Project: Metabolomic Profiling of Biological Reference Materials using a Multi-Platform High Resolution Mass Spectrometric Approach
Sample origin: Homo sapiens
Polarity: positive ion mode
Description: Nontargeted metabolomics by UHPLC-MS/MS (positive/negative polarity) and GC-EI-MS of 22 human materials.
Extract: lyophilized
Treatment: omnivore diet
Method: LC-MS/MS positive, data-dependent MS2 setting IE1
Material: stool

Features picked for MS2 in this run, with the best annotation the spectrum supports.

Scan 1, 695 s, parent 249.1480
249.1477,100 = C15H21O3+ precursor; 231.1377,31 = C15H19O2+ (loss of H2O); 207.1014,18 = C12H15O3+ (loss of C3H6); 203.1429,43 = C14H19O+ (loss of CH2O2); 185.1328,44 = C14H17+ (loss of CH2O2 + H2O); 175.1479,14 = C13H19+ (loss of C2H2O3); 171.1169,15 = C13H15+ (loss of C2H6O3); 121.1011,16 = C9H13+; 121.0647,19 = C8H9O+; 81.0335,41 = C5H5O+
What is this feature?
Likely formula C15H20O3 ([M+H]+, ion C15H21O3+). Confidence 0.84.

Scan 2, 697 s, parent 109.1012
109.1011,100 = C8H13+ precursor; 81.0699,30 = C6H9+ (loss of C2H4); 79.0541,4 = C6H7+ (loss of C2H6); 69.0699,4 = C5H9+ (loss of C3H4); 67.0543,98 = C5H7+ (loss of C3H6); 55.0545,7 = C4H7+ (loss of C4H6)
Annotation?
The ion is C8H13+. Confidence 1.00.

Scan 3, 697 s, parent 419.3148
401.3039,8 = C26H41O3+ (loss of H2O); 396.1137,11; 377.1386,13; 233.8546,6; 183.0880,11; 149.0234,72 = C8H5O3+; 127.1482,7 = C9H19+; 85.1011,55 = C6H13+; 71.0856,100 = C5H11+; 57.0702,45 = C4H9+
Which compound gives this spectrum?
The ion is C26H43O4+. Confidence 1.00.

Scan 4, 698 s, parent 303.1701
303.1698,17 = C17H23N2O3+ precursor; 285.1230,31; 275.1750,44 = C16H23N2O2+ (loss of CO); 257.1281,25 = C15H17N2O2+ (loss of C2H6O); 178.0861,75 = C10H12NO2+; 150.0913,100 = C9H12NO+; 136.0756,18 = C8H10NO+; 126.0913,60 = C7H12NO+; 108.0807,23 = C7H10N+; 83.0854,16 = C6H11+
Annotation?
The ion is C17H23N2O3+. Confidence 0.99.

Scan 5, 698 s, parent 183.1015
183.1018,100 = C10H15O3+ precursor; 165.0908,41 = C10H13O2+ (loss of H2O); 143.0702,14 = C7H11O3+ (loss of C3H4); 141.9590,6; 137.0961,14 = C9H13O+ (loss of CH2O2); 131.9741,7; 125.0596,53 = C7H9O2+ (loss of C3H6O); 123.0805,7 = C8H11O+ (loss of C2H4O2); 113.9636,9; 109.1010,12 = C8H13+ (loss of C2H2O3)
Annotation?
Likely formula C10H14O3 ([M+H]+, ion C10H15O3+). Confidence 0.84.

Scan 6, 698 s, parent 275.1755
275.1750,48 = C16H23N2O2+ precursor; 233.1648,10 = C14H21N2O+ (loss of C2H2O); 150.0913,100 = C9H12NO+; 126.0912,14 = C7H12NO+; 108.0807,6 = C7H10N+; 83.0853,4 = C6H11+
What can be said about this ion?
Best ion formula, uncertain: C16H23N2O2+. Confidence 0.73. May be an in-source fragment of 4.

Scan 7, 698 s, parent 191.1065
191.1066,100 = C12H15O2+ precursor; 173.1326,10; 173.0962,20 = C12H13O+ (loss of H2O); 163.1117,41 = C11H15O+ (loss of CO); 145.1012,21 = C11H13+ (loss of CH2O2); 135.1169,8 = C10H15+ (loss of C2O2); 131.0853,20 = C10H11+ (loss of C2H4O2); 121.1010,9 = C9H13+ (loss of C3H2O2); 117.0699,8 = C9H9+ (loss of C3H6O2); 107.0855,8 = C8H11+ (loss of C4H4O2)
Annotation?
The ion is C12H15O2+. Confidence 1.00.

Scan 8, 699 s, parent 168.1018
168.1018,59 = C9H14NO2+ precursor; 150.0908,13 = C9H12NO+ (loss of H2O); 126.0549,4 = C6H8NO2+ (loss of C3H6); 108.0807,100 = C7H10N+ (loss of C2H4O2)
Which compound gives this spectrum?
The ion is C9H14NO2+. Confidence 1.00.

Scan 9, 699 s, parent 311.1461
311.1469,100 = C14H24NaO6+ precursor; 293.2113,2; 275.1999,2; 251.1252,22 = C12H20NaO4+ (loss of C2H4O2); 233.1145,1 = C12H18NaO3+ (loss of C2H6O3); 121.1012,1 = C9H13+; 111.0806,1 = C7H11O+; 95.0856,1 = C7H11+; 93.0699,1 = C7H9+; 81.0698,1 = C6H9+
Identity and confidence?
Likely formula C14H24O6 ([M+Na]+, ion C14H24NaO6+). Confidence 0.99.

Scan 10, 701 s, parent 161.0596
161.0597,100 = C10H9O2+ precursor; 133.1008,20; 133.0648,84 = C9H9O+ (loss of CO); 119.0856,22; 117.0699,14 = C9H9+ (loss of CO2); 115.0542,11 = C9H7+ (loss of CH2O2); 114.9146,7; 105.0700,30 = C8H9+ (loss of C2O2); 105.0336,65 = C7H5O+ (loss of C3H4O)
Which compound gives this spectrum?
The ion is C10H9O2+. Confidence 1.00.

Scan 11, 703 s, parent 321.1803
304.1176,71; 303.1698,46 = C17H23N2O3+ (loss of H2O); 286.1072,24; 275.1750,48 = C16H23N2O2+ (loss of CH2O2); 258.1122,56 = C15H16NO3+ (loss of C2H9NO); 196.0968,38 = C10H14NO3+; 178.0862,59 = C10H12NO2+; 168.1019,100 = C9H14NO2+; 150.0913,53 = C9H12NO+; 126.0913,36 = C7H12NO+
What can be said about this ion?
The ion is C17H25N2O4+. Confidence 0.97.

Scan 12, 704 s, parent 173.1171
173.1171,81 = C9H17O3+ precursor; 150.0141,38; 132.0039,6; 131.0854,6; 122.0194,14; 117.0909,41 = C6H13O2+ (loss of C3H4O); 99.0805,80 = C6H11O+ (loss of C3H6O2); 89.0599,5 = C4H9O2+ (loss of C5H8O); 71.0856,100 = C5H11+; 57.0338,41 = C3H5O+
Which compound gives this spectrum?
The ion is C9H17O3+. Confidence 1.00.
Possible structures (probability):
[(2R)-2,3-dihydroxypropyl] hexanoate, CCCCCC(=O)OCC(O)CO as [M+H-H2O]+ (28%)
oxiran-2-ylmethyl hexanoate, CCCCCC(=O)OCC1CO1 as [M+H]+ (7%)
something else (65%)

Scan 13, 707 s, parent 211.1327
211.1324,57 = C12H19O3+ precursor; 193.1223,100 = C12H17O2+ (loss of H2O); 175.1117,36 = C12H15O+ (loss of 2 H2O); 157.1010,27 = C12H13+ (loss of 3 H2O); 147.1166,20 = C11H15+ (loss of CH2O2 + H2O); 119.0856,17 = C9H11+ (loss of C3H8O3); 111.0804,19 = C7H11O+; 95.0491,35 = C6H7O+; 83.0855,41 = C6H11+; 81.0335,92 = C5H5O+
Annotation?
The ion is C12H19O3+. Confidence 1.00.
Possible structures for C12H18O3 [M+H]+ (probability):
2-furan-octanoic acid, O=C(O)CCCCCCCc1ccco1 (29%)
something else (71%)

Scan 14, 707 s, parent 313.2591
313.2594,100 = C16H33N4O2+ precursor; 296.2328,11 = C16H30N3O2+ (loss of NH3); 278.2223,2 = C16H28N3O+ (loss of H2O + NH3); 267.1125,3; 254.2111,8 = C15H28NO2+ (loss of CH5N3); 253.2270,7 = C15H29N2O+ (loss of CH4N2O); 212.1755,14 = C11H22N3O+; 198.1600,2 = C10H20N3O+; 170.1539,3 = C10H20NO+; 152.1431,3 = C10H18N+
Which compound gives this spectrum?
Likely formula C16H32N4O2 ([M+H]+, ion C16H33N4O2+). Confidence 0.92.

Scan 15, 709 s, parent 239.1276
239.1281,7 = C13H19O4+ precursor; 221.1168,29 = C13H17O3+ (loss of H2O); 203.1066,100 = C13H15O2+ (loss of 2 H2O); 195.1492,7; 161.0596,10 = C10H9O2+ (loss of C3H10O2); 149.0595,5 = C9H9O2+ (loss of C4H10O2); 123.0440,31 = C7H7O2+
What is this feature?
Likely formula C13H18O4 ([M+H]+, ion C13H19O4+). Confidence 0.92.
Possible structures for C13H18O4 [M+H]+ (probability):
7-(3,5-dihydroxyphenyl)heptanoic acid, O=C(O)CCCCCCc1cc(O)cc(O)c1 (in silico) (19%)
something else (81%)

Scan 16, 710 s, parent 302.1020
302.1021,80 = C16H16NO5+ precursor; 284.0915,24 = C16H14NO4+ (loss of H2O); 256.0966,100 = C15H14NO3+ (loss of CH2O2); 228.1020,5 = C14H14NO2+ (loss of C2H2O3); 162.0550,4 = C9H8NO2+
What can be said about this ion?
The ion is C16H16NO5+. Confidence 0.99.

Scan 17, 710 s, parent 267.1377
249.1839,6; 173.0954,7 = C12H13O+ (loss of C6H6O); 159.0803,21 = C11H11O+; 147.0802,18 = C10H11O+; 145.0649,7 = C10H9O+; 135.0808,6 = C9H11O+; 133.0651,28 = C9H9O+; 121.0645,10 = C8H9O+; 107.0491,100 = C7H7O+; 92.0809,7
Best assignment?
The ion is C18H19O2+. Confidence 1.00.

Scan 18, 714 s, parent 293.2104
293.2118,100 = C18H29O3+ precursor; 275.2000,83 = C18H27O2+ (loss of H2O); 275.1642,28; 168.1033,26; 159.1167,26 = C12H15+; 151.1118,70 = C10H15O+; 147.1167,26 = C11H15+; 137.0964,24 = C9H13O+; 121.1017,23 = C9H13+; 95.0856,30 = C7H11+
Which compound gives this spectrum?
The ion is C18H29O3+. Confidence 1.00.

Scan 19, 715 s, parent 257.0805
257.0805,100 = C15H13O4+ precursor; 229.0861,4 = C14H13O3+ (loss of CO); 163.0389,53 = C9H7O3+ (*C1COc2cc(O)ccc2C1=O); 137.0233,6 = C7H5O3+; 135.0440,9 = C8H7O2+; 123.0440,80 = C7H7O2+; 107.0491,10 = C7H7O+; 95.0491,6 = C6H7O+ (*c1ccc(O)cc1)
Best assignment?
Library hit: Dihydrodaidzein; C15H12O4; [M+H]+; c12ccc(O)cc1OCC(c1ccc(O)cc1)C2=O.

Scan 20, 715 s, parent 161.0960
161.0961,100 = C11H13O+ precursor; 143.0848,3 = C11H11+ (loss of H2O); 134.0594,2; 133.1013,7 = C10H13+ (loss of CO); 133.0648,55 = C9H9O+ (loss of C2H4); 119.0855,12 = C9H11+ (loss of C2H2O); 105.0699,8 = C8H9+ (loss of C3H4O); 91.0544,5 = C7H7+ (loss of C4H6O); 61.0285,4
Which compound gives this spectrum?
The ion is C11H13O+. Confidence 1.00.

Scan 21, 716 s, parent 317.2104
317.2110,56 = C20H29O3+ precursor; 299.2003,37 = C20H27O2+ (loss of H2O); 299.1386,7; 289.2155,8 = C19H29O2+ (loss of CO); 285.1226,21; 271.2054,100 = C19H27O+ (loss of CH2O2); 257.1281,13; 253.1946,25 = C19H25+ (loss of CH2O2 + H2O); 229.1334,8; 155.0701,11 = C8H11O3+
Best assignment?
The ion is C20H29O3+. Confidence 1.00.

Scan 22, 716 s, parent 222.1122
222.1119,42 = C12H16NO3+ precursor; 204.1011,5 = C12H14NO2+ (loss of H2O); 194.1176,100 = C11H16NO2+ (loss of CO); 177.1266,5; 148.1121,16 = C10H14N+ (loss of C2H2O3); 138.0549,53 = C7H8NO2+ (loss of C5H8O); 113.0597,8 = C6H9O2+; 110.0601,31 = C6H8NO+; 94.0650,7 = C6H8N+; 82.0652,17 = C5H8N+
What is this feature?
Likely formula C12H15NO3 ([M+H]+, ion C12H16NO3+). Confidence 0.80.
Possible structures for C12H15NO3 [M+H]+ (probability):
CCC(C)C1C(=O)OCc2ccc(C=O)n21 (42%)
Cc1ccc(C=O)n1C1C(=O)OC(C)C1C (in silico) (3%)
something else (55%)

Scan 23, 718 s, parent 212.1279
212.1279,91 = C11H18NO3+ precursor; 194.1168,40 = C11H16NO2+ (loss of H2O); 194.0807,11; 189.0425,10; 171.1488,9; 166.1229,31 = C10H16NO+ (loss of CH2O2); 138.1277,7 = C9H16N+ (loss of C2H2O3); 126.0914,100 = C7H12NO+ (loss of C4H6O2); 83.0855,34 = C6H11+; 55.0545,18 = C4H7+
What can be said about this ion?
Likely formula C11H17NO3 ([M+H]+, ion C11H18NO3+). Confidence 0.83.

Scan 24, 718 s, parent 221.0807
221.0804,42 = C12H13O4+ precursor; 203.1430,52; 203.0704,26 = C12H11O3+ (loss of H2O); 193.0860,27 = C11H13O3+ (loss of CO); 185.1324,20; 177.0908,21 = C11H13O2+ (loss of CO2); 175.1479,29; 175.0753,89 = C11H11O2+ (loss of CH2O2); 151.0389,21 = C8H7O3+ (loss of C4H6O); 147.0804,100 = C10H11O+ (loss of C2H2O3)
Annotation?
The ion is C12H13O4+. Confidence 1.00.

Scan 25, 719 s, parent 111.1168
97.0095,15; 88.0041,10; 69.0700,100 = C5H9+ (loss of C3H6); 55.0546,32 = C4H7+ (loss of C4H8)
What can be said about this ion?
The ion is C8H15+. May be an in-source fragment. Confidence 0.91.

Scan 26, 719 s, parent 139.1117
139.1119,46 = C9H15O+ precursor; 121.1010,13 = C9H13+ (loss of H2O); 111.1167,9 = C8H15+ (loss of CO); 97.0647,9 = C6H9O+ (loss of C3H6); 95.0855,10 = C7H11+ (loss of C2H4O); 93.0699,9 = C7H9+ (loss of C2H6O); 81.0699,10 = C6H9+ (loss of C3H6O); 69.0700,100 = C5H9+ (loss of C4H6O); 56.9651,21; 55.0546,13 = C4H7+ (loss of C5H8O)
What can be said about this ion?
The ion is C9H15O+. Confidence 1.00.

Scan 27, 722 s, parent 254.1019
254.1022,59 = C12H16NO5+ precursor; 222.0758,100 = C11H12NO4+ (loss of CH4O); 194.0814,9 = C10H12NO3+ (loss of C2H4O2); 180.0654,52 = C9H10NO3+ (loss of C3H6O2); 178.0865,5 = C10H12NO2+ (loss of C2H4O3)
Identity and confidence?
The ion is C12H16NO5+. Confidence 1.00.
Possible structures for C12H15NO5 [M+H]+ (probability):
COC(=O)CCc1c(C=O)[nH]c(C(=O)OC)c1C (8%)
methyl 2-cyano-5-(2-methoxy-5-oxofuran-2-yl)pentanoate, COC(=O)C(C#N)CCCC1(OC)C=CC(=O)O1 (5%)
something else (87%)

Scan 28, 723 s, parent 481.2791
481.2754,39 = C26H41O8+ precursor; 387.2164,35 = C23H31O5+ (loss of C3H10O3); 385.2375,46 = C24H33O4+ (loss of C2H8O4); 375.2521,69 = C23H35O4+; 369.2057,46 = C23H29O4+; 351.1954,34 = C23H27O3+; 339.2318,37 = C23H31O2+; 327.1955,44; 315.2313,100 = C21H31O2+; 309.1843,36
Identity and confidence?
Best ion formula, uncertain: C26H41O8+. Confidence 0.78.

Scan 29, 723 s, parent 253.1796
253.1762,23; 235.1689,52 = C15H23O2+ (loss of H2O); 207.1743,52 = C14H23O+ (loss of CH2O2); 189.1631,11; 179.1066,100 = C11H15O2+ (loss of C4H10O); 175.1475,10; 165.0910,9 = C10H13O2+ (loss of C5H12O); 137.0960,20 = C9H13O+; 123.1169,13 = C9H15+; 109.1011,10 = C8H13+
What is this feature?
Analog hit: 2-(6-hydroxy-6-methyloctyl)-2H-furan-5-one | CCC(C)(O)CCCCCC1C=CC(=O)O1 | [M+H-H2O]+ | delta +44.0262 | +C2H4O. Ion formula C15H25O3+. Treat the relationship as a lead only.

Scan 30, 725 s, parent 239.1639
239.1623,45 = C14H23O3+ precursor; 221.1534,100 = C14H21O2+ (loss of H2O); 221.0441,20; 203.1435,40 = C14H19O+ (loss of 2 H2O); 197.0806,21; 195.1496,28; 185.1324,30 = C14H17+ (loss of 3 H2O); 175.1482,29 = C13H19+ (loss of CH2O2 + H2O); 137.0962,22 = C9H13O+; 123.0805,32 = C8H11O+
What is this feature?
Likely formula C14H22O3 ([M+H]+, ion C14H23O3+). Confidence 0.70.
Possible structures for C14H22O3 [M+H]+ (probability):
3,4-Dimethyl-5-pentyl-2-furanpropanoic acid, CCCCCc1oc(CCC(=O)O)c(C)c1C (16%)
1-oxacyclopentadec-12-ene-2,15-dione, O=C1CC=CCCCCCCCCCC(=O)O1 (11%)
9-(5-oxocyclopenten-1-yl)nonanoic acid, O=C(O)CCCCCCCCC1=CCCC1=O (5%)
something else (68%)
